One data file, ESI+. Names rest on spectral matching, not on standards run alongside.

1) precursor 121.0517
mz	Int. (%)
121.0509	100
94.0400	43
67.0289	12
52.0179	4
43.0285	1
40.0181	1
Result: [M+H]+ of Purine (C5H4N4); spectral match. c1ncc2nc[nH]c2n1. (Organoheterocyclic compounds / Imidazopyrimidines). RT 8.7 min.
Peak formulas, by exact mass: m/z 40.0181 C2H2N+ (C3H3N3 lost); m/z 52.0179 C3H2N+ (C2H3N3 lost); m/z 67.0289 C3H3N2+ (C2H2N2 lost); m/z 94.0400 C4H4N3+ (HCN lost); m/z 121.0509 C5H5N4+ (precursor)

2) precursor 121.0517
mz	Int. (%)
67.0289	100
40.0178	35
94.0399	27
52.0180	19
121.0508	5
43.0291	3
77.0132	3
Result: [M+H]+ of Purine (C5H4N4); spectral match. c1ncc2nc[nH]c2n1. Compound class: Imidazopyrimidines. RT 8.7 min.
Peak formulas, by exact mass: m/z 40.0178 C2H2N+ (C3H3N3 lost); m/z 52.0180 C3H2N+ (C2H3N3 lost); m/z 67.0289 C3H3N2+ (C2H2N2 lost); m/z 94.0399 C4H4N3+ (HCN lost); m/z 121.0508 C5H5N4+ (precursor)

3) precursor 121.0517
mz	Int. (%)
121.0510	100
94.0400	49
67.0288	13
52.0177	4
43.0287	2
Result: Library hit: Purine; C5H4N4; [M+H]+; c1ncc2nc[nH]c2n1. Class: Imidazopyrimidines. RT 8.8 min.
Peak formulas, by exact mass: m/z 52.0177 C3H2N+ (C2H3N3 lost); m/z 67.0288 C3H3N2+ (C2H2N2 lost); m/z 94.0400 C4H4N3+ (HCN lost); m/z 121.0510 C5H5N4+ (precursor)

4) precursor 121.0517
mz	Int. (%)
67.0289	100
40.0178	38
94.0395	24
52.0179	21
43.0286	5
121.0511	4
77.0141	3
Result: C5H4N4, seen as [M+H]+. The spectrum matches Purine, c1ncc2nc[nH]c2n1 (MSI level 2). Class: Organoheterocyclic compounds > Imidazopyrimidines. RT 8.8 min.
Peak formulas, by exact mass: m/z 40.0178 C2H2N+ (C3H3N3 lost); m/z 52.0179 C3H2N+ (C2H3N3 lost); m/z 67.0289 C3H3N2+ (C2H2N2 lost); m/z 94.0395 C4H4N3+ (HCN lost); m/z 121.0511 C5H5N4+ (precursor)

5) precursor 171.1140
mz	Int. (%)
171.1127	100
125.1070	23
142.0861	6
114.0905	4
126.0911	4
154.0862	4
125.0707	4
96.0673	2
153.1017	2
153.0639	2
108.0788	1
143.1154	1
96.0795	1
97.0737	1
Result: Composition C8H15N2O2+; not identified further. Likely class: Carboxylic acids and derivatives. Estimated probability 1.00. RT 8.9 min.
Peak formulas, by exact mass: m/z 114.0905 C6H12NO+ (C2H3NO lost); m/z 125.0707 C6H9N2O+ (C2H6O lost); m/z 125.1070 C7H13N2+ (CH2O2 lost); m/z 126.0911 C7H12NO+ (CH3NO lost); m/z 142.0861 C7H12NO2+ (CH3N lost); m/z 153.1017 C8H13N2O+ (H2O lost); m/z 154.0862 C8H12NO2+ (NH3 lost); m/z 171.1127 C8H15N2O2+ (precursor)
Chance of each structure for C8H14N2O2 [M+H]+: O=C(O)C1CC2CCCNC2N1 0.08; O=C(O)C1CN2CCCC2CN1 0.03; something else 0.89

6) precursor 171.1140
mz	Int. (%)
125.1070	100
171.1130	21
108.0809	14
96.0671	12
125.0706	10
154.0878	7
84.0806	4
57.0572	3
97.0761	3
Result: C8H15N2O2+; most likely C8H14N2O2 as [M+H]+. No structure assigned. Likely class: Carboxylic acids and derivatives. Estimated probability 0.88. RT 8.9 min.
Peak formulas, by exact mass: m/z 84.0806 C5H10N+ (C3H5NO2 lost); m/z 108.0809 C7H10N+ (CH5NO2 lost); m/z 125.0706 C6H9N2O+ (C2H6O lost); m/z 125.1070 C7H13N2+ (CH2O2 lost); m/z 171.1130 C8H15N2O2+ (precursor)

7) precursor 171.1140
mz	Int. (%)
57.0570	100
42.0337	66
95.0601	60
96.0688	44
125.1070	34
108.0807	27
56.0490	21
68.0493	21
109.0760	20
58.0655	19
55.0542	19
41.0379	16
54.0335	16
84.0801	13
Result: C8H15N2O2+; most likely C8H14N2O2 as [M+H]+. No structure assigned. Estimated probability 0.93. RT 8.9 min.
Peak formulas, by exact mass: m/z 41.0379 C3H5+ (C5H10N2O2 lost); m/z 42.0337 C2H4N+ (C6H11NO2 lost); m/z 54.0335 C3H4N+ (C5H11NO2 lost); m/z 55.0542 C4H7+ (C4H8N2O2 lost); m/z 56.0490 C3H6N+ (C5H9NO2 lost); m/z 58.0655 C3H8N+ (C5H7NO2 lost); m/z 68.0493 C4H6N+ (C4H9NO2 lost); m/z 84.0801 C5H10N+ (C3H5NO2 lost); m/z 95.0601 C5H7N2+ (C3H8O2 lost); m/z 108.0807 C7H10N+ (CH5NO2 lost); m/z 109.0760 C6H9N2+ (C2H6O2 lost); m/z 125.1070 C7H13N2+ (CH2O2 lost)

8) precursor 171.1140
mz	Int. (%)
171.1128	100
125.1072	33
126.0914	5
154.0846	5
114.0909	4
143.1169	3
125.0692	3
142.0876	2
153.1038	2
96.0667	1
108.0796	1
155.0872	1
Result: Composition C8H15N2O2+; not identified further. Likely class: Carboxylic acids and derivatives. Estimated probability 1.00. RT 8.9 min.
Peak formulas, by exact mass: m/z 114.0909 C6H12NO+ (C2H3NO lost); m/z 125.1072 C7H13N2+ (CH2O2 lost); m/z 126.0914 C7H12NO+ (CH3NO lost); m/z 143.1169 C7H15N2O+ (CO lost); m/z 171.1128 C8H15N2O2+ (precursor)
Chance of each structure for C8H14N2O2 [M+H]+: O=C(O)C1CC2CCCNC2N1 0.08; O=C(O)C1CN2CCCC2CN1 0.03; something else 0.89

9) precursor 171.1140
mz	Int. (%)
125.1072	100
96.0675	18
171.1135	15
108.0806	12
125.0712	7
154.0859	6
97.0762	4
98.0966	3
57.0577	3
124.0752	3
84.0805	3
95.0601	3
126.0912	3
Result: C8H15N2O2+; most likely C8H14N2O2 as [M+H]+. No structure assigned. Likely class: Carboxylic acids and derivatives. Estimated probability 0.87. RT 8.9 min.
Peak formulas, by exact mass: m/z 108.0806 C7H10N+ (CH5NO2 lost); m/z 125.0712 C6H9N2O+ (C2H6O lost); m/z 125.1072 C7H13N2+ (CH2O2 lost); m/z 154.0859 C8H12NO2+ (NH3 lost); m/z 171.1135 C8H15N2O2+ (precursor)

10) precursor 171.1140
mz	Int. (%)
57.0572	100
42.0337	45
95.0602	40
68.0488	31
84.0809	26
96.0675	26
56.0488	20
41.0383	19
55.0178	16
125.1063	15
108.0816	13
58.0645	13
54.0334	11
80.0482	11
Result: Composition C8H15N2O2+; not identified further. Estimated probability 0.99. RT 8.9 min.
Peak formulas, by exact mass: m/z 41.0383 C3H5+ (C5H10N2O2 lost); m/z 42.0337 C2H4N+ (C6H11NO2 lost); m/z 54.0334 C3H4N+ (C5H11NO2 lost); m/z 55.0178 C3H3O+ (C5H12N2O lost); m/z 56.0488 C3H6N+ (C5H9NO2 lost); m/z 58.0645 C3H8N+ (C5H7NO2 lost); m/z 68.0488 C4H6N+ (C4H9NO2 lost); m/z 84.0809 C5H10N+ (C3H5NO2 lost); m/z 95.0602 C5H7N2+ (C3H8O2 lost); m/z 108.0816 C7H10N+ (CH5NO2 lost); m/z 125.1063 C7H13N2+ (CH2O2 lost)

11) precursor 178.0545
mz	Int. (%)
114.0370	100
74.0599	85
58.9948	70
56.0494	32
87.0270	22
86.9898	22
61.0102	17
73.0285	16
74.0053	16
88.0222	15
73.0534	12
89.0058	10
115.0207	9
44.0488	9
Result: C6H12NO3S+; most likely C6H11NO3S as [M+H]+. No structure assigned. Likely class: Carboxylic acids and derivatives. Estimated probability 0.95. RT 9.0 min.
Peak formulas, by exact mass: m/z 44.0488 C2H6N+ (C4H6O3S lost); m/z 56.0494 C3H6N+ (C3H6O3S lost); m/z 58.9948 C2H3S+ (C4H9NO3 lost); m/z 61.0102 C2H5S+ (C4H7NO3 lost); m/z 73.0285 C3H5O2+ (C3H7NOS lost); m/z 74.0053 C2H4NS+ (C4H8O3 lost); m/z 74.0599 C3H8NO+ (C3H4O2S lost); m/z 86.9898 C3H3OS+ (C3H9NO2 lost); m/z 87.0270 C4H7S+ (C2H5NO3 lost); m/z 88.0222 C3H6NS+ (C3H6O3 lost); m/z 89.0058 C3H5OS+ (C3H7NO2 lost); m/z 114.0370 C5H8NS+ (CH2O2 + H2O lost); m/z 115.0207 C5H7OS+ (CH5NO2 lost)
Chance of each structure for C6H11NO3S [M+H]+: 2-(2-hydroxyethyl)-1,3-thiazolidine-4-carboxylic acid, O=C(O)C1CSC(CCO)N1 0.13; CC(O)C1NC(C(=O)O)CS1 (in silico) 0.07; 5-methyl-1-oxido-1,4-thiazinan-1-ium-3-carboxylic acid, CC1C[S+]([O-])CC(C(=O)O)N1 0.03; something else 0.77

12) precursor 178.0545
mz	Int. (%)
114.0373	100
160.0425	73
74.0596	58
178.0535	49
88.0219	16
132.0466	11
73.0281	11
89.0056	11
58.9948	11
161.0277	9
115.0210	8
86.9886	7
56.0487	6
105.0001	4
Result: C6H12NO3S+; most likely C6H11NO3S as [M+H]+. No structure assigned. Likely class: Carboxylic acids and derivatives. Estimated probability 0.92. RT 9.1 min.
Peak formulas, by exact mass: m/z 56.0487 C3H6N+ (C3H6O3S lost); m/z 58.9948 C2H3S+ (C4H9NO3 lost); m/z 73.0281 C3H5O2+ (C3H7NOS lost); m/z 74.0596 C3H8NO+ (C3H4O2S lost); m/z 88.0219 C3H6NS+ (C3H6O3 lost); m/z 89.0056 C3H5OS+ (C3H7NO2 lost); m/z 114.0373 C5H8NS+ (CH2O2 + H2O lost); m/z 115.0210 C5H7OS+ (CH5NO2 lost); m/z 132.0466 C5H10NOS+ (CH2O2 lost); m/z 160.0425 C6H10NO2S+ (H2O lost); m/z 178.0535 C6H12NO3S+ (precursor)
Chance of each structure for C6H11NO3S [M+H]+: 2-(2-hydroxyethyl)-1,3-thiazolidine-4-carboxylic acid, O=C(O)C1CSC(CCO)N1 0.19; CC(O)C1NC(C(=O)O)CS1 (in silico) 0.11; something else 0.70

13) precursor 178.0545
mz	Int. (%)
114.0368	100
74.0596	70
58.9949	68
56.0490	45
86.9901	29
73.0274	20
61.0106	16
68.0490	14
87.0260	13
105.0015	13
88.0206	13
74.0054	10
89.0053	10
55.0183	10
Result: C6H12NO3S+; most likely C6H11NO3S as [M+H]+. No structure assigned. Likely class: Carboxylic acids and derivatives. Estimated probability 0.96. RT 9.1 min.
Peak formulas, by exact mass: m/z 55.0183 C3H3O+ (C3H9NO2S lost); m/z 56.0490 C3H6N+ (C3H6O3S lost); m/z 58.9949 C2H3S+ (C4H9NO3 lost); m/z 61.0106 C2H5S+ (C4H7NO3 lost); m/z 68.0490 C4H6N+ (C2H6O3S lost); m/z 73.0274 C3H5O2+ (C3H7NOS lost); m/z 74.0054 C2H4NS+ (C4H8O3 lost); m/z 74.0596 C3H8NO+ (C3H4O2S lost); m/z 86.9901 C3H3OS+ (C3H9NO2 lost); m/z 87.0260 C4H7S+ (C2H5NO3 lost); m/z 88.0206 C3H6NS+ (C3H6O3 lost); m/z 89.0053 C3H5OS+ (C3H7NO2 lost); m/z 114.0368 C5H8NS+ (CH2O2 + H2O lost)
Chance of each structure for C6H11NO3S [M+H]+: 2-(2-hydroxyethyl)-1,3-thiazolidine-4-carboxylic acid, O=C(O)C1CSC(CCO)N1 0.13; CC(O)C1NC(C(=O)O)CS1 (in silico) 0.07; 5-methyl-1-oxido-1,4-thiazinan-1-ium-3-carboxylic acid, CC1C[S+]([O-])CC(C(=O)O)N1 0.03; something else 0.77

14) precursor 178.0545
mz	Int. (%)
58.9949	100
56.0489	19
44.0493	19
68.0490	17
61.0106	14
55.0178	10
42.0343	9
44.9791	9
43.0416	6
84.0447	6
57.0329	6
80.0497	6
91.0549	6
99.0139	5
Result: C6H12NO3S+; most likely C6H11NO3S as [M+H]+. No structure assigned. Likely class: Carboxylic acids and derivatives. Estimated probability 0.76. RT 9.1 min.
Peak formulas, by exact mass: m/z 42.0343 C2H4N+ (C4H8O3S lost); m/z 44.0493 C2H6N+ (C4H6O3S lost); m/z 44.9791 CHS+ (C5H11NO3 lost); m/z 55.0178 C3H3O+ (C3H9NO2S lost); m/z 56.0489 C3H6N+ (C3H6O3S lost); m/z 57.0329 C3H5O+ (C3H7NO2S lost); m/z 58.9949 C2H3S+ (C4H9NO3 lost); m/z 61.0106 C2H5S+ (C4H7NO3 lost); m/z 68.0490 C4H6N+ (C2H6O3S lost); m/z 80.0497 C5H6N+ (CH6O3S lost); m/z 84.0447 C4H6NO+ (C2H6O2S lost)
Chance of each structure for C6H11NO3S [M+H]+: 2-(2-hydroxyethyl)-1,3-thiazolidine-4-carboxylic acid, O=C(O)C1CSC(CCO)N1 0.21; S-(propanal-3-yl)-cysteine, NC(CSCCC=O)C(=O)O 0.05; CC(O)C1NC(C(=O)O)CS1 (in silico) 0.04; something else 0.70

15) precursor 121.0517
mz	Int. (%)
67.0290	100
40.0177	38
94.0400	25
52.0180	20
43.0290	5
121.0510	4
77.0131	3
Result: C5H4N4, seen as [M+H]+. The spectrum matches Purine, c1nc2cncnc2[nH]1 (MSI level 2). Belongs to Imidazopyrimidines. RT 9.2 min.
Peak formulas, by exact mass: m/z 40.0177 C2H2N+ (C3H3N3 lost); m/z 52.0180 C3H2N+ (C2H3N3 lost); m/z 67.0290 C3H3N2+ (C2H2N2 lost); m/z 94.0400 C4H4N3+ (HCN lost); m/z 121.0510 C5H5N4+ (precursor)

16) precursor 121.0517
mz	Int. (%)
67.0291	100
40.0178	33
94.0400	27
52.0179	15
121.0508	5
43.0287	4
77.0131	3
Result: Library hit: Purine; C5H4N4; [M+H]+; c1ncc2nc[nH]c2n1. Compound class: Organoheterocyclic compounds / Imidazopyrimidines. RT 9.3 min.
Peak formulas, by exact mass: m/z 40.0178 C2H2N+ (C3H3N3 lost); m/z 52.0179 C3H2N+ (C2H3N3 lost); m/z 67.0291 C3H3N2+ (C2H2N2 lost); m/z 94.0400 C4H4N3+ (HCN lost); m/z 121.0508 C5H5N4+ (precursor)

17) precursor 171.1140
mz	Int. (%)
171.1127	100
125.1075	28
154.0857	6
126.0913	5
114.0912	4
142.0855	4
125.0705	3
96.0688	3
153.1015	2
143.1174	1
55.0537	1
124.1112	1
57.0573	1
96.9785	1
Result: Composition C8H15N2O2+; not identified further. Likely class: Carboxylic acids and derivatives. Estimated probability 1.00. RT 9.4 min.
Peak formulas, by exact mass: m/z 114.0912 C6H12NO+ (C2H3NO lost); m/z 125.0705 C6H9N2O+ (C2H6O lost); m/z 125.1075 C7H13N2+ (CH2O2 lost); m/z 126.0913 C7H12NO+ (CH3NO lost); m/z 142.0855 C7H12NO2+ (CH3N lost); m/z 143.1174 C7H15N2O+ (CO lost); m/z 153.1015 C8H13N2O+ (H2O lost); m/z 154.0857 C8H12NO2+ (NH3 lost); m/z 171.1127 C8H15N2O2+ (precursor)
Chance of each structure for C8H14N2O2 [M+H]+: O=C(O)C1CC2CCCNC2N1 0.08; O=C(O)C1CN2CCCC2CN1 0.03; something else 0.89

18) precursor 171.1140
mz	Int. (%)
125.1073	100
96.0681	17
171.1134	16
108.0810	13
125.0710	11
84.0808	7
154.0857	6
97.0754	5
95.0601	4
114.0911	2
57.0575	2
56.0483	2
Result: C8H15N2O2+; most likely C8H14N2O2 as [M+H]+. No structure assigned. Likely class: Carboxylic acids and derivatives. Estimated probability 0.88. RT 9.4 min.
Peak formulas, by exact mass: m/z 84.0808 C5H10N+ (C3H5NO2 lost); m/z 95.0601 C5H7N2+ (C3H8O2 lost); m/z 97.0754 C5H9N2+ (C3H6O2 lost); m/z 108.0810 C7H10N+ (CH5NO2 lost); m/z 125.0710 C6H9N2O+ (C2H6O lost); m/z 125.1073 C7H13N2+ (CH2O2 lost); m/z 154.0857 C8H12NO2+ (NH3 lost); m/z 171.1134 C8H15N2O2+ (precursor)

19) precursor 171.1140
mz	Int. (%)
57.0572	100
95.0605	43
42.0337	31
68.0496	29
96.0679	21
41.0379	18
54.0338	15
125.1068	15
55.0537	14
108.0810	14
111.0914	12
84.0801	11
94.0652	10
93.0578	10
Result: C8H15N2O2+; most likely C8H14N2O2 as [M+H]+. No structure assigned. Estimated probability 0.94. RT 9.4 min.
Peak formulas, by exact mass: m/z 41.0379 C3H5+ (C5H10N2O2 lost); m/z 42.0337 C2H4N+ (C6H11NO2 lost); m/z 54.0338 C3H4N+ (C5H11NO2 lost); m/z 55.0537 C4H7+ (C4H8N2O2 lost); m/z 68.0496 C4H6N+ (C4H9NO2 lost); m/z 84.0801 C5H10N+ (C3H5NO2 lost); m/z 94.0652 C6H8N+ (C2H7NO2 lost); m/z 95.0605 C5H7N2+ (C3H8O2 lost); m/z 108.0810 C7H10N+ (CH5NO2 lost); m/z 111.0914 C6H11N2+ (C2H4O2 lost); m/z 125.1068 C7H13N2+ (CH2O2 lost)

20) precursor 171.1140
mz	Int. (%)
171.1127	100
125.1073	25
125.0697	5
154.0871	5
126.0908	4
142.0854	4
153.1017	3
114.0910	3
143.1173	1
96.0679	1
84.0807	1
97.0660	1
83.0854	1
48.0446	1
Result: Composition C8H15N2O2+; not identified further. Likely class: Carboxylic acids and derivatives. Estimated probability 1.00. RT 9.4 min.
Peak formulas, by exact mass: m/z 114.0910 C6H12NO+ (C2H3NO lost); m/z 125.1073 C7H13N2+ (CH2O2 lost); m/z 126.0908 C7H12NO+ (CH3NO lost); m/z 142.0854 C7H12NO2+ (CH3N lost); m/z 143.1173 C7H15N2O+ (CO lost); m/z 153.1017 C8H13N2O+ (H2O lost); m/z 171.1127 C8H15N2O2+ (precursor)
Chance of each structure for C8H14N2O2 [M+H]+: O=C(O)C1CC2CCCNC2N1 0.08; O=C(O)C1CN2CCCC2CN1 0.03; something else 0.89

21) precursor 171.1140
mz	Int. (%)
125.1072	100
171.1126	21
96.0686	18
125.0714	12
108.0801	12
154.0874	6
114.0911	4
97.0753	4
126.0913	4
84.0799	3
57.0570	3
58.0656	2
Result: Composition C8H15N2O2+; not identified further. Likely class: Carboxylic acids and derivatives. Estimated probability 1.00. RT 9.4 min.
Peak formulas, by exact mass: m/z 108.0801 C7H10N+ (CH5NO2 lost); m/z 114.0911 C6H12NO+ (C2H3NO lost); m/z 125.0714 C6H9N2O+ (C2H6O lost); m/z 125.1072 C7H13N2+ (CH2O2 lost); m/z 171.1126 C8H15N2O2+ (precursor)
Chance of each structure for C8H14N2O2 [M+H]+: O=C(O)C1CC2CCCNC2N1 0.08; O=C(O)C1CN2CCCC2CN1 0.03; something else 0.89

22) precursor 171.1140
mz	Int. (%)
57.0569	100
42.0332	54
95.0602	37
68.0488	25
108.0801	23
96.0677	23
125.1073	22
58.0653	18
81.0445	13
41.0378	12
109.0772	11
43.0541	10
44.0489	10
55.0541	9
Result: C8H15N2O2+; most likely C8H14N2O2 as [M+H]+. No structure assigned. Estimated probability 0.94. RT 9.4 min.
Peak formulas, by exact mass: m/z 41.0378 C3H5+ (C5H10N2O2 lost); m/z 42.0332 C2H4N+ (C6H11NO2 lost); m/z 43.0541 C3H7+ (C5H8N2O2 lost); m/z 44.0489 C2H6N+ (C6H9NO2 lost); m/z 55.0541 C4H7+ (C4H8N2O2 lost); m/z 58.0653 C3H8N+ (C5H7NO2 lost); m/z 68.0488 C4H6N+ (C4H9NO2 lost); m/z 81.0445 C4H5N2+ (C4H10O2 lost); m/z 95.0602 C5H7N2+ (C3H8O2 lost); m/z 108.0801 C7H10N+ (CH5NO2 lost); m/z 125.1073 C7H13N2+ (CH2O2 lost)

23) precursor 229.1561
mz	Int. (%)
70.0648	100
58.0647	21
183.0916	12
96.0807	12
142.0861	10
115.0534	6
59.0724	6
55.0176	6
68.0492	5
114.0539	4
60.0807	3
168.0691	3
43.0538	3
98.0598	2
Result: Composition C11H21N2O3+; not identified further. Likely class: Carboxylic acids and derivatives. Estimated probability 0.99. RT 9.5 min.
Peak formulas, by exact mass: m/z 55.0176 C3H3O+ (C8H18N2O2 lost); m/z 58.0647 C3H8N+ (C8H13NO3 lost); m/z 68.0492 C4H6N+ (C7H15NO3 lost); m/z 70.0648 C4H8N+ (C7H13NO3 lost); m/z 96.0807 C6H10N+ (C5H11NO3 lost); m/z 115.0534 C9H7+ (C2H14N2O3 lost); m/z 142.0861 C7H12NO2+ (C4H9NO lost)
Chance of each structure for C11H20N2O3 [M]+: Tmap, CC(C(=O)N1CCCC1C(=O)[O-])[N+](C)(C)C 0.30; something else 0.70

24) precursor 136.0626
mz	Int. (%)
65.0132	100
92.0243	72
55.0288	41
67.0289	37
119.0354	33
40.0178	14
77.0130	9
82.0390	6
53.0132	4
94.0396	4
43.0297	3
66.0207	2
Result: Level 2: Adenine | C5H5N5 | [M+H]+ | Nc1ncnc2[nH]cnc12. Compound class: Organoheterocyclic compounds / Imidazopyrimidines. RT 9.6 min.
Peak formulas, by exact mass: m/z 40.0178 C2H2N+ (C3H4N4 lost); m/z 53.0132 C2HN2+ (C3H5N3 lost); m/z 55.0288 C2H3N2+ (C3H3N3 lost); m/z 65.0132 C3HN2+ (C2H5N3 lost); m/z 67.0289 C3H3N2+ (C2H3N3 lost); m/z 77.0130 C4HN2+ (CH5N3 lost); m/z 82.0390 C3H4N3+ (C2H2N2 lost); m/z 92.0243 C4H2N3+ (CH4N2 lost); m/z 94.0396 C4H4N3+ (CH2N2 lost); m/z 119.0354 C5H3N4+ (NH3 lost)

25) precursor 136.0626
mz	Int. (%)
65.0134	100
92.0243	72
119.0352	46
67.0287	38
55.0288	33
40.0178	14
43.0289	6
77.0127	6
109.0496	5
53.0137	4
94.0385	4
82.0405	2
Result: [M+H]+, C5H5N5, Nc1ncnc2[nH]cnc12, Adenine [level 2]. Class: Imidazopyrimidines. RT 9.7 min.
Peak formulas, by exact mass: m/z 40.0178 C2H2N+ (C3H4N4 lost); m/z 53.0137 C2HN2+ (C3H5N3 lost); m/z 55.0288 C2H3N2+ (C3H3N3 lost); m/z 65.0134 C3HN2+ (C2H5N3 lost); m/z 67.0287 C3H3N2+ (C2H3N3 lost); m/z 77.0127 C4HN2+ (CH5N3 lost); m/z 82.0405 C3H4N3+ (C2H2N2 lost); m/z 92.0243 C4H2N3+ (CH4N2 lost); m/z 119.0352 C5H3N4+ (NH3 lost)

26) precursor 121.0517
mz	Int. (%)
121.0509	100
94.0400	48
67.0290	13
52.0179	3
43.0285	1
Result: Putatively Purine (C5H4N4, [M+H]+): n1cncc2nc[nH]c12. (Organoheterocyclic compounds / Imidazopyrimidines). RT 9.7 min.
Peak formulas, by exact mass: m/z 52.0179 C3H2N+ (C2H3N3 lost); m/z 67.0290 C3H3N2+ (C2H2N2 lost); m/z 94.0400 C4H4N3+ (HCN lost); m/z 121.0509 C5H5N4+ (precursor)

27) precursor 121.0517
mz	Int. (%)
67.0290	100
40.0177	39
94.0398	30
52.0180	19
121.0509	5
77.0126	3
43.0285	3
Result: Putatively Purine (C5H4N4, [M+H]+): c1ncc2nc[nH]c2n1. Class: Organoheterocyclic compounds / Imidazopyrimidines. RT 9.7 min.
Peak formulas, by exact mass: m/z 40.0177 C2H2N+ (C3H3N3 lost); m/z 52.0180 C3H2N+ (C2H3N3 lost); m/z 67.0290 C3H3N2+ (C2H2N2 lost); m/z 94.0398 C4H4N3+ (HCN lost); m/z 121.0509 C5H5N4+ (precursor)

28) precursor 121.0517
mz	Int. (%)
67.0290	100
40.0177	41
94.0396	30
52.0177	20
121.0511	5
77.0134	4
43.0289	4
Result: [M+H]+, C5H4N4, n1cncc2nc[nH]c12, Purine [level 2]. (Organoheterocyclic compounds / Imidazopyrimidines). RT 9.8 min.
Peak formulas, by exact mass: m/z 40.0177 C2H2N+ (C3H3N3 lost); m/z 52.0177 C3H2N+ (C2H3N3 lost); m/z 67.0290 C3H3N2+ (C2H2N2 lost); m/z 94.0396 C4H4N3+ (HCN lost); m/z 121.0511 C5H5N4+ (precursor)

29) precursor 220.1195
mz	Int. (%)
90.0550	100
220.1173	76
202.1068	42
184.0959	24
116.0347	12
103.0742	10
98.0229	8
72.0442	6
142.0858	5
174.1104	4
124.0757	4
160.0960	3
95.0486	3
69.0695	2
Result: Neutral formula C9H17NO5 ([M+H]+); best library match pantothenic acid, SMILES CC(C)(CO)C(O)C(=O)NCCC(=O)O. Belongs to Organic oxygen compounds / Organooxygen compounds. RT 9.8 min.
Peak formulas, by exact mass: m/z 69.0695 C5H9+ (C4H9NO5 lost); m/z 72.0442 C3H6NO+ (C6H12O4 lost); m/z 90.0550 C3H8NO2+ (C6H10O3 lost); m/z 95.0486 C6H7O+ (C3H11NO4 lost); m/z 98.0229 C4H4NO2+ (C5H14O3 lost); m/z 116.0347 C4H6NO3+ (*C(=O)NCCC(=O)O); m/z 124.0757 C7H10NO+ (C2H8O4 lost); m/z 142.0858 C7H12NO2+ (C2H6O3 lost); m/z 160.0960 C7H14NO3+ (*CNC(=O)C(O)C(C)(C)CO); m/z 184.0959 C9H14NO3+ (2 H2O lost); m/z 202.1068 C9H16NO4+ (H2O lost); m/z 220.1173 C9H18NO5+ (precursor)

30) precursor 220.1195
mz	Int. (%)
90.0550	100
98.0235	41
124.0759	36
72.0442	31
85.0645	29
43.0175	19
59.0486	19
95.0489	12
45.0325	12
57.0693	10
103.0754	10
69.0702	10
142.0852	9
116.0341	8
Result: pantothenic acid, C9H17NO5, [M+H]+, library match (level 2). SMILES O=C(O)CCNC(=O)C(O)C(C)(C)CO. Belongs to Organooxygen compounds. RT 9.8 min.
Peak formulas, by exact mass: m/z 43.0175 C2H3O+ (C7H15NO4 lost); m/z 45.0325 C2H5O+ (C7H13NO4 lost); m/z 57.0693 C4H9+ (C5H9NO5 lost); m/z 59.0486 C3H7O+ (C6H11NO4 lost); m/z 69.0702 C5H9+ (C4H9NO5 lost); m/z 72.0442 C3H6NO+ (C6H12O4 lost); m/z 85.0645 C5H9O+ (C4H9NO4 lost); m/z 90.0550 C3H8NO2+ (C6H10O3 lost); m/z 95.0489 C6H7O+ (C3H11NO4 lost); m/z 98.0235 C4H4NO2+ (C5H14O3 lost); m/z 103.0754 C5H11O2+ (*C(O)C(C)(C)CO); m/z 116.0341 C4H6NO3+ (*C(=O)NCCC(=O)O); m/z 124.0759 C7H10NO+ (C2H8O4 lost); m/z 142.0852 C7H12NO2+ (C2H6O3 lost)

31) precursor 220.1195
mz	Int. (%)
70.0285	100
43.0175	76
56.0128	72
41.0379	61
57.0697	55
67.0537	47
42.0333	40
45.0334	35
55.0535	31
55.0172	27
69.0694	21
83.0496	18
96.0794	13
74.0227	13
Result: [M+H]+ of C9H17NO5. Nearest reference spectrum pantothenic acid, CC(C)(CO)C(O)C(=O)NCCC(=O)O; the fit is partial, so an isomer is as likely. Compound class: Organic oxygen compounds / Organooxygen compounds. RT 9.8 min.
Peak formulas, by exact mass: m/z 41.0379 C3H5+ (C6H13NO5 lost); m/z 42.0333 C2H4N+ (C7H14O5 lost); m/z 43.0175 C2H3O+ (C7H15NO4 lost); m/z 45.0334 C2H5O+ (C7H13NO4 lost); m/z 55.0172 C3H3O+ (C6H15NO4 lost); m/z 55.0535 C4H7+ (C5H11NO5 lost); m/z 56.0128 C2H2NO+ (C7H16O4 lost); m/z 57.0697 C4H9+ (C5H9NO5 lost); m/z 67.0537 C5H7+ (C4H11NO5 lost); m/z 70.0285 C3H4NO+ (C6H14O4 lost); m/z 83.0496 C5H7O+ (C4H11NO4 lost)

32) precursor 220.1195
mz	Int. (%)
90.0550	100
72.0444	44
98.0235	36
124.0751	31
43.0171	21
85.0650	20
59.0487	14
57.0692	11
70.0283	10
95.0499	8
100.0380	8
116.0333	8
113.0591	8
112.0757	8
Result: [M+H]+, C9H17NO5, CC(C)(CO)C(O)C(=O)NCCC(=O)O, pantothenic acid [level 2]. Class: Organic oxygen compounds > Organooxygen compounds. RT 9.9 min.
Peak formulas, by exact mass: m/z 43.0171 C2H3O+ (C7H15NO4 lost); m/z 57.0692 C4H9+ (C5H9NO5 lost); m/z 59.0487 C3H7O+ (C6H11NO4 lost); m/z 70.0283 C3H4NO+ (C6H14O4 lost); m/z 72.0444 C3H6NO+ (C6H12O4 lost); m/z 85.0650 C5H9O+ (C4H9NO4 lost); m/z 90.0550 C3H8NO2+ (C6H10O3 lost); m/z 95.0499 C6H7O+ (C3H11NO4 lost); m/z 98.0235 C4H4NO2+ (C5H14O3 lost); m/z 112.0757 C6H10NO+ (C3H8O4 lost); m/z 113.0591 C6H9O2+ (C3H9NO3 lost); m/z 116.0333 C4H6NO3+ (*C(=O)NCCC(=O)O); m/z 124.0751 C7H10NO+ (C2H8O4 lost)

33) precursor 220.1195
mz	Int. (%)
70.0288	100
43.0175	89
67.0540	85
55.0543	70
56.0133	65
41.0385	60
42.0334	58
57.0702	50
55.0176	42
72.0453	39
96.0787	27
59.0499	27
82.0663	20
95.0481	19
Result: Putatively pantothenic acid (C9H17NO5, [M+H]+): CC(C)(CO)C(O)C(=O)NCCC(=O)O. (Organooxygen compounds). RT 9.9 min.
Peak formulas, by exact mass: m/z 41.0385 C3H5+ (C6H13NO5 lost); m/z 42.0334 C2H4N+ (C7H14O5 lost); m/z 43.0175 C2H3O+ (C7H15NO4 lost); m/z 55.0176 C3H3O+ (C6H15NO4 lost); m/z 55.0543 C4H7+ (C5H11NO5 lost); m/z 56.0133 C2H2NO+ (C7H16O4 lost); m/z 57.0702 C4H9+ (C5H9NO5 lost); m/z 59.0499 C3H7O+ (C6H11NO4 lost); m/z 67.0540 C5H7+ (C4H11NO5 lost); m/z 70.0288 C3H4NO+ (C6H14O4 lost); m/z 95.0481 C6H7O+ (C3H11NO4 lost)

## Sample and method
Sample origin: Mus musculus
MS platform: Agilent 6545 series quadrupole
Time: day 6
Mouse group: B
Strain: C57BL/6
Material: feces
Study: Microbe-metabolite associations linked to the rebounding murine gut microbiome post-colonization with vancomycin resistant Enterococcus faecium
